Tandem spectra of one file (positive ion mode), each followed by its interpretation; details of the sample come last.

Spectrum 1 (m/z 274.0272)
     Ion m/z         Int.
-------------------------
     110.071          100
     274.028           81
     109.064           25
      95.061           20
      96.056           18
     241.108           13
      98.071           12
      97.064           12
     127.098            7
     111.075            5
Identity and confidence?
No confident match or formula. Eluted at 301 s.

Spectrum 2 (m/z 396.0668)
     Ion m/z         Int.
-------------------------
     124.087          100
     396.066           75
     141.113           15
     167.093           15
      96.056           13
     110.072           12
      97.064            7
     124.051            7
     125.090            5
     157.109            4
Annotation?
C15H19BrN5O3+; most likely C15H18BrN5O3 as [M+H]+. No structure assigned. Estimated probability 0.93. Eluted at 307 s.
Possible structures for C15H18BrN5O3 [M+H]+ (probability): 22% N=c1[nH]cc(CCCNC(=O)C(Cc2ccc(O)c(Br)c2)=NO)[nH]1 (in silico); 78% not listed
Assigned peaks: 96.056 = C4H6N3+; 110.072 = C5H8N3+; 124.051 = C5H6N3O+; 124.087 = C6H10N3+; 141.113 = C6H13N4+; 157.109 = C6H13N4O+; 167.093 = C7H11N4O+; 396.066 = precursor

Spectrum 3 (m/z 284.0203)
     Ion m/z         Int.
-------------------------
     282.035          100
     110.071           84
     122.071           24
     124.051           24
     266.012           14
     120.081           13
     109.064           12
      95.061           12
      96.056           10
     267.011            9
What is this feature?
Not annotated. Eluted at 295 s.

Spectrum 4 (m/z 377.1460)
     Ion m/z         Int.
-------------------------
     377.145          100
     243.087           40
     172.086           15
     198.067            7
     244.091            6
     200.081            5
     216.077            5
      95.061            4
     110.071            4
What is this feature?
C17H20N4O6, seen as [M+H]+; assigned to Riboflavin, Cc1cc2nc3c(=O)[nH]c(=O)nc-3n(CC(O)C(O)C(O)CO)c2cc1C. Likely class: Pteridines and derivatives. Estimated probability 0.94. Eluted at 281 s.
Possible structures for C17H20N4O6 [M+H]+ (probability): 94% Riboflavin, Cc1cc2nc3c(=O)[nH]c(=O)nc-3n(CC(O)C(O)C(O)CO)c2cc1C; 6% not listed
Assigned peaks: 95.061 = C5H7N2+; 110.071 = C5H8N3+; 172.086 = C10H10N3+; 198.067 = C11H8N3O+; 200.081 = C11H10N3O+; 216.077 = C11H10N3O2+; 377.145 = precursor

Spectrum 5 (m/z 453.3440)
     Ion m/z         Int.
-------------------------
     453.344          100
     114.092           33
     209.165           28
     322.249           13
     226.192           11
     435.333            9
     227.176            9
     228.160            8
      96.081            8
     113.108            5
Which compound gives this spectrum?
Composition C24H45N4O4+; not identified further. Estimated probability 0.99. Eluted at 303 s.
Assigned peaks: 96.081 = C6H10N+; 113.108 = C6H13N2+; 114.092 = C6H12NO+; 209.165 = C12H21N2O+; 226.192 = C12H24N3O+; 227.176 = C12H23N2O2+; 228.160 = C12H22NO3+; 322.249 = C18H32N3O2+; 435.333 = C24H43N4O3+ (H2O lost); 453.344 = precursor

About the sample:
Organism: Pseudoceratina (sponge)
Run details: material: frozen sponge tissue; method: C18 reversed phase, positive ESI, Bruker ImpactII Qq-TOF; extract: dichloromethane-methanol (1:1)
Data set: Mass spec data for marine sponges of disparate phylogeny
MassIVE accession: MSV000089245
